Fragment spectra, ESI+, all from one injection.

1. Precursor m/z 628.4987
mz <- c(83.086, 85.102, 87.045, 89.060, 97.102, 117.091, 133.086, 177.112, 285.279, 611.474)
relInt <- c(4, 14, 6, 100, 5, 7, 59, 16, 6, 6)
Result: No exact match. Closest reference: Polidocanol, CCCCCCCCCCCCOCCOCCOCCOCCOCCOCCOCCOCCOCCO ([M+NH4]+ 600.4681), shifted by +28.0313 (+C2H4). Formula C32H66O10, [M+NH4]+. Suggests C2H4 more (chain two carbons longer, or two methyls). The link is tentative. RT 11.2 min.
Annotated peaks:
- 83.086 = C6H11+
- 85.102 = C6H13+
- 87.045 = C4H7O2+
- 89.060 = C4H9O2+
- 97.102 = C7H13+
- 117.091 = C6H13O2+
- 133.086 = C6H13O3+
- 177.112 = C8H17O4+
- 285.279 = C18H37O2+
- 611.474 = C32H67O10+

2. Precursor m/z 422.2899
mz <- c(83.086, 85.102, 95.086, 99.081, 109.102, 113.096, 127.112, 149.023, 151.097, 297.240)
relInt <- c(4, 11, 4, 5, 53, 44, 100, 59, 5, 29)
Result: Tentative composition C24H40NO5+. (p = 0.86). RT 11.0 min.
Annotated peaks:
- 85.102 = C6H13+
- 95.086 = C7H11+
- 99.081 = C6H11O+
- 109.102 = C8H13+
- 113.096 = C7H13O+
- 127.112 = C8H15O+
- 149.023 = C8H5O3+
- 151.097 = C6H15O4+

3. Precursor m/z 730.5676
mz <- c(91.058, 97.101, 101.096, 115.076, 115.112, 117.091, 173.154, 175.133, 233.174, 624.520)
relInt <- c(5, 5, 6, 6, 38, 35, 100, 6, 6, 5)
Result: Ion C37H80NO12+, likely [M+NH4]+ of C37H76O12; structure open. Class: Organooxygen compounds. (p = 0.91). RT 11.1 min.
Annotated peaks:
- 97.101 = C7H13+
- 101.096 = C6H13O+
- 115.076 = C6H11O2+
- 115.112 = C7H15O+
- 117.091 = C6H13O2+
- 173.154 = C10H21O2+
- 175.133 = C9H19O3+
- 233.174 = C12H25O4+
Candidates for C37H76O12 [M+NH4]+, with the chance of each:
- 38% CCCCOCC(C)OCC(C)OCC(C)OCC(C)OCC(C)OCC(C)OCC(C)OCC(C)OCC(C)OCC(C)OCC(C)O
- 13% CCCCOC(C)COC(C)COC(C)COC(C)COC(C)COC(C)COC(C)COC(C)COC(C)COC(C)COC(C)CO
- 3% CCCCOCCCOCCCOCCCOCCCOCCCOCCCOCCCOCCCOCCCOCCCOCCCO
- 46% none of these

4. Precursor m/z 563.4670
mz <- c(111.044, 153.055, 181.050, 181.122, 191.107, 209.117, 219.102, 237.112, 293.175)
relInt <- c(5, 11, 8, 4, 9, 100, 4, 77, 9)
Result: Ion formula C35H63O5+; adduct and structure open. (p = 0.98). RT 11.3 min.
Annotated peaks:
- 111.044 = C6H7O2+
- 153.055 = C8H9O3+
- 181.050 = C9H9O4+
- 181.122 = C11H17O2+
- 191.107 = C12H15O2+
- 209.117 = C12H17O3+
- 219.102 = C13H15O3+
- 237.112 = C13H17O4+
- 293.175 = C17H25O4+

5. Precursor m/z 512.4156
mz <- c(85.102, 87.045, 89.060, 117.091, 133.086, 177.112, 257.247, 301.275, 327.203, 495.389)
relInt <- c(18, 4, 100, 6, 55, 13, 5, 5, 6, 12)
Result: Level 3: related to the [M+NH4]+ ion of Polidocanol, CCCCCCCCCCCCOCCOCCOCCOCCOCCOCCOCCOCCOCCO, with -C4H8O2 (-88.0524 Da). Ion C26H58NO8+, neutral C26H54O8. The link is tentative. RT 11.5 min.
Annotated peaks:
- 85.102 = C6H13+
- 87.045 = C4H7O2+
- 89.060 = C4H9O2+
- 117.091 = C6H13O2+
- 133.086 = C6H13O3+
- 177.112 = C8H17O4+
- 257.247 = C16H33O2+
- 327.203 = C14H31O8+
- 495.389 = C26H55O8+

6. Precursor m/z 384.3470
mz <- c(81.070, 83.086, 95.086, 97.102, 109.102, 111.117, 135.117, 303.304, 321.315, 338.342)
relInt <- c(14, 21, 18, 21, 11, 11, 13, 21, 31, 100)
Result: Ion C23H46NO3+, likely [M+H]+ of C23H45NO3; structure open. (p = 0.98). RT 11.5 min.
Annotated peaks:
- 81.070 = C6H9+
- 83.086 = C6H11+
- 95.086 = C7H11+
- 97.102 = C7H13+
- 109.102 = C8H13+
- 111.117 = C8H15+
- 135.117 = C10H15+
- 303.304 = C22H39+
- 321.315 = C22H41O+
- 338.342 = C22H44NO+
Candidates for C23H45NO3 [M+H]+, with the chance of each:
- 14% 23-amino-23-oxotricosanoic acid, NC(=O)CCCCCCCCCCCCCCCCCCCCCC(=O)O
- 86% none of these

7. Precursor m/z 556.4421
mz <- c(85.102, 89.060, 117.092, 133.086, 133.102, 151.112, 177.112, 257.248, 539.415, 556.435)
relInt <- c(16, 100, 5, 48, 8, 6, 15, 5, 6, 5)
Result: Ion formula C28H62NO9+; adduct and structure open. (p = 1.00). RT 11.6 min.
Annotated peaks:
- 85.102 = C6H13+
- 89.060 = C4H9O2+
- 117.092 = C6H13O2+
- 133.086 = C6H13O3+
- 133.102 = C10H13+
- 151.112 = C10H15O+
- 177.112 = C8H17O4+
- 257.248 = C16H33O2+
- 539.415 = C28H59O9+

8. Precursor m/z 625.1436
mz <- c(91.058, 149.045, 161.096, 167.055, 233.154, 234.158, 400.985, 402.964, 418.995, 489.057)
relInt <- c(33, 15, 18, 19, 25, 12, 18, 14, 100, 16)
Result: Not annotated. RT 11.3 min.

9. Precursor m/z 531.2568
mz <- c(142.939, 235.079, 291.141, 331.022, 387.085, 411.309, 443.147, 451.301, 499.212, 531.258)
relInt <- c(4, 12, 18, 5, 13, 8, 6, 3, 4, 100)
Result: Unassigned. RT 11.5 min.

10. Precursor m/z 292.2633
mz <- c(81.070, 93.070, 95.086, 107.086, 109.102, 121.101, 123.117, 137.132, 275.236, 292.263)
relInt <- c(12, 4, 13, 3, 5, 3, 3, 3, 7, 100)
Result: Ion formula C19H34NO+; adduct and structure open. (p = 0.99). RT 11.0 min.
Annotated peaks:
- 81.070 = C6H9+
- 93.070 = C7H9+
- 95.086 = C7H11+
- 107.086 = C8H11+
- 109.102 = C8H13+
- 121.101 = C9H13+
- 123.117 = C9H15+
- 137.132 = C10H17+
- 292.263 = C19H34NO+ (precursor)

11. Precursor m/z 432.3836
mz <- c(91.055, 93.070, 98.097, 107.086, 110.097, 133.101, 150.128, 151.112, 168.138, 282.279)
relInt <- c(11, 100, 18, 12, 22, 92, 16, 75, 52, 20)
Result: Ion C28H50NO2+, likely [M+H]+ of C28H49NO2; structure open. (p = 0.77). RT 11.7 min.
Annotated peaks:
- 91.055 = C7H7+
- 93.070 = C7H9+
- 98.097 = C6H12N+
- 107.086 = C8H11+
- 110.097 = C7H12N+
- 133.101 = C10H13+
- 150.128 = C10H16N+
- 151.112 = C10H15O+
- 168.138 = C10H18NO+
- 282.279 = C18H36NO+

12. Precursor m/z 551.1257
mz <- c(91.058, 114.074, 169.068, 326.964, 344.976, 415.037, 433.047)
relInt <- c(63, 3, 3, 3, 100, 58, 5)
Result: No annotation. RT 11.1 min.

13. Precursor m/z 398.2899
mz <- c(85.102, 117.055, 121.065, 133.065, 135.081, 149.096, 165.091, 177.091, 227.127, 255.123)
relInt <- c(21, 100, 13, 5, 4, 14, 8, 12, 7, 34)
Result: Ion C22H40NO5+, likely [M+NH4]+ of C22H36O5; structure open. Class: Phenol ethers. (p = 0.98). RT 11.0 min.
Annotated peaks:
- 85.102 = C6H13+
- 117.055 = C5H9O3+
- 121.065 = C8H9O+
- 133.065 = C9H9O+
- 149.096 = C10H13O+
- 165.091 = C10H13O2+
- 177.091 = C11H13O2+
- 227.127 = C12H19O4+
- 255.123 = C13H19O5+

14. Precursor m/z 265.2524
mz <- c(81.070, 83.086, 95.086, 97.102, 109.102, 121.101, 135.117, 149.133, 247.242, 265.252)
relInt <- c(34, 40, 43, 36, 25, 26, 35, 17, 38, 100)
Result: Ion formula C18H33O+; adduct and structure open. (p = 1.00). RT 11.2 min.
Annotated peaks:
- 81.070 = C6H9+
- 83.086 = C6H11+
- 95.086 = C7H11+
- 97.102 = C7H13+
- 109.102 = C8H13+
- 121.101 = C9H13+
- 135.117 = C10H15+
- 149.133 = C11H17+
- 247.242 = C18H31+
- 265.252 = C18H33O+ (precursor)

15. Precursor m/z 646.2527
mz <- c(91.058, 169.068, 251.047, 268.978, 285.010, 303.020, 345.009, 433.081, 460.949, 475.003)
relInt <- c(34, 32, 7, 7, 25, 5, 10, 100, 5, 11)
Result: Unassigned. RT 11.1 min.

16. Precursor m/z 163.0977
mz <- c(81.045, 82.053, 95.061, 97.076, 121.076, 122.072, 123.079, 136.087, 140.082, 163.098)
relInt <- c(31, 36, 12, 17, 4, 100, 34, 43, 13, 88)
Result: Ion formula C8H11N4+; adduct and structure open. (p = 1.00). RT 11.2 min.
Annotated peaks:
- 81.045 = C4H5N2+
- 95.061 = C5H7N2+
- 97.076 = C5H9N2+
- 121.076 = C7H9N2+
- 122.072 = C6H8N3+
- 123.079 = C6H9N3+•
- 136.087 = C7H10N3+
- 163.098 = C8H11N4+ (precursor)

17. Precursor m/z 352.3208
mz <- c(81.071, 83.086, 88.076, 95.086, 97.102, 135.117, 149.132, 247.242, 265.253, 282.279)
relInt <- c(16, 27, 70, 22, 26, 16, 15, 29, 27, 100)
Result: Ion C22H42NO2+, likely [M+H]+ of C22H41NO2; structure open. (p = 0.78). RT 11.3 min.
Annotated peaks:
- 81.071 = C6H9+
- 83.086 = C6H11+
- 88.076 = C4H10NO+
- 95.086 = C7H11+
- 97.102 = C7H13+
- 135.117 = C10H15+
- 149.132 = C11H17+
- 247.242 = C18H31+
- 265.253 = C18H33O+
- 282.279 = C18H36NO+
Candidates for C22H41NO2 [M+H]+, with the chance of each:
- 21% N-butanoyloctadec-9-enamide, CCCCCCCCC=CCCCCCCCC(=O)NC(=O)CCC
- 4% N-(2-methylprop-2-enoyl)octadecanamide, C=C(C)C(=O)NC(=O)CCCCCCCCCCCCCCCCC
- 75% none of these

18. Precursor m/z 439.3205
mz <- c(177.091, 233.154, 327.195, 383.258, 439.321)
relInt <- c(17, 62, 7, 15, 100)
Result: Ion formula C29H43O3+; adduct and structure open. Class: Benzene and substituted derivatives. (p = 1.00). RT 11.2 min.
Annotated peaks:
- 177.091 = C11H13O2+
- 233.154 = C15H21O2+
- 327.195 = C21H27O3+
- 383.258 = C25H35O3+
- 439.321 = C29H43O3+ (precursor)

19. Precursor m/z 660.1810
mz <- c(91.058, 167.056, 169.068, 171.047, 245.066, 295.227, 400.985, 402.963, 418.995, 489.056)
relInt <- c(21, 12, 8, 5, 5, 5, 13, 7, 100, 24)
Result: No annotation. RT 11.4 min.

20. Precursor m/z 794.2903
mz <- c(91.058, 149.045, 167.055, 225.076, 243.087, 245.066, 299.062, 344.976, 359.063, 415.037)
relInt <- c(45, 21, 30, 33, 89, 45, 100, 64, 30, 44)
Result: No annotation. RT 11.7 min.

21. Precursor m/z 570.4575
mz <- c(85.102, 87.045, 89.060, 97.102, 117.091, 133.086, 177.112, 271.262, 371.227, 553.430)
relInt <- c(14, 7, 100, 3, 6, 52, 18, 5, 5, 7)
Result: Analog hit: Polidocanol | CCCCCCCCCCCCOCCOCCOCCOCCOCCOCCOCCOCCOCCO | [M+NH4]+ | delta -30.0106 | -CH2O. Ion C29H64NO9+, neutral C29H60O9. Treat the relationship as a lead only. RT 11.1 min.
Annotated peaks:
- 85.102 = C6H13+
- 87.045 = C4H7O2+
- 89.060 = C4H9O2+
- 97.102 = C7H13+
- 117.091 = C6H13O2+
- 133.086 = C6H13O3+
- 177.112 = C8H17O4+
- 553.430 = C29H61O9+

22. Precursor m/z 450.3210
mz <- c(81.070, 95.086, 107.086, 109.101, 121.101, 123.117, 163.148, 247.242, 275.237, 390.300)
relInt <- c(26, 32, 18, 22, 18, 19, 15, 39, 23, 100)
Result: Ion formula C26H44NO5+; adduct and structure open. (p = 0.99). RT 11.1 min.
Annotated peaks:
- 81.070 = C6H9+
- 95.086 = C7H11+
- 107.086 = C8H11+
- 109.101 = C8H13+
- 121.101 = C9H13+
- 123.117 = C9H15+
- 163.148 = C12H19+
- 247.242 = C18H31+
- 275.237 = C19H31O+
- 390.300 = C24H40NO3+

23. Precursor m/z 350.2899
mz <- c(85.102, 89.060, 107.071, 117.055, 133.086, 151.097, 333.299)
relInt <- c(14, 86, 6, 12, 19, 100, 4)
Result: Ion C18H40NO5+, likely [M+NH4]+ of C18H36O5; structure open. (p = 0.95). RT 11.0 min.
Annotated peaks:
- 85.102 = C6H13+
- 107.071 = C4H11O3+
- 117.055 = C5H9O3+
- 151.097 = C6H15O4+
Candidates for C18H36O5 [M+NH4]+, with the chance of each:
- 8% CCCCCCCCCCCOCCOCCOCC(=O)OC (in silico)
- 4% CCCCCCCCCCCOCCOCCOCCOC=O (in silico)
- 88% none of these

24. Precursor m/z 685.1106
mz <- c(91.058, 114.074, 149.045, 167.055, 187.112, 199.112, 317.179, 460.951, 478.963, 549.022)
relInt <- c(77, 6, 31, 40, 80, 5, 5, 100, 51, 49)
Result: No confident match or formula. RT 11.3 min.

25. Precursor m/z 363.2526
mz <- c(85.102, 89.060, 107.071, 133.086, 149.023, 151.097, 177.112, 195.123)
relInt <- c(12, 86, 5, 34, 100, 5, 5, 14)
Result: Ion C22H35O4+, likely [M+H]+ of C22H34O4; structure open. (p = 0.97). RT 11.4 min.
Annotated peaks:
- 85.102 = C6H13+
- 107.071 = C4H11O3+
- 149.023 = C8H5O3+
- 151.097 = C6H15O4+

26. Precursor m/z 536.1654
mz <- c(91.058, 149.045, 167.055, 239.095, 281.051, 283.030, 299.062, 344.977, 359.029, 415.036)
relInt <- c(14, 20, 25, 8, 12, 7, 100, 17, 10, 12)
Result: Not annotated. RT 11.6 min.

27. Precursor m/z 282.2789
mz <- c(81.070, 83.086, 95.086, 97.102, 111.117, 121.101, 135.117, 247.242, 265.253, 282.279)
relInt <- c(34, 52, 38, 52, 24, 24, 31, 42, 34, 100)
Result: Ion formula C18H36NO+; adduct and structure open. (p = 1.00). RT 11.3 min.
Annotated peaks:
- 81.070 = C6H9+
- 83.086 = C6H11+
- 95.086 = C7H11+
- 97.102 = C7H13+
- 111.117 = C8H15+
- 121.101 = C9H13+
- 135.117 = C10H15+
- 247.242 = C18H31+
- 265.253 = C18H33O+
- 282.279 = C18H36NO+ (precursor)

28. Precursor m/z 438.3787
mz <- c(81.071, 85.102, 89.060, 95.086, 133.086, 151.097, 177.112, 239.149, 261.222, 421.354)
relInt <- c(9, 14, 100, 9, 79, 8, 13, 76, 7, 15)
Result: Ion C23H52NO6+, likely [M+NH4]+ of C23H48O6; structure open. Class: Organooxygen compounds. (p = 0.95). RT 11.0 min.
Annotated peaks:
- 81.071 = C6H9+
- 85.102 = C6H13+
- 95.086 = C7H11+
- 151.097 = C6H15O4+
- 239.149 = C10H23O6+
- 421.354 = C23H49O6+
Candidates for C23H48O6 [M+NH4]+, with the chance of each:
- 30% 2-[2-[2-[2-(2-tridecoxyethoxy)ethoxy]ethoxy]ethoxy]ethanol, CCCCCCCCCCCCCOCCOCCOCCOCCOCCO
- 70% none of these

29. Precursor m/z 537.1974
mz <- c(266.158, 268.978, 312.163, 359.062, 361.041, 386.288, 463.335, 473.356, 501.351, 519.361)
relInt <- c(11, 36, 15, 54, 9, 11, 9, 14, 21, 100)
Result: No annotation. RT 11.0 min.

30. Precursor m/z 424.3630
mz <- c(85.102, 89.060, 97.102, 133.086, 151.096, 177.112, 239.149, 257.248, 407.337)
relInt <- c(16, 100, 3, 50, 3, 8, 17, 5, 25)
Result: [M+NH4]+ of C22H46O6: Laureth-5, CCCCCCCCCCCCOCCOCCOCCOCCOCCO, or an isomer much like it. (p = 0.95). RT 11.4 min.
Annotated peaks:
- 85.102 = C6H13+
- 239.149 = C10H23O6+
- 407.337 = C22H47O6+
Candidates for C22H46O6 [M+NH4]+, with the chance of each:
- 41% Laureth-5, CCCCCCCCCCCCOCCOCCOCCOCCOCCO
- 59% none of these

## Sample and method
Source given for the study: environmental samples
Instrument: Q Exactive
This injection: method: C18 reverse phase, Q Exactive; material: seawater dissolved organic matter; setting: reef; extract: solid phase extraction (PPL), methanol elution; depth (m): 10
Project: DOM samples from Aruba 2019
Tags: dissolved organic matter
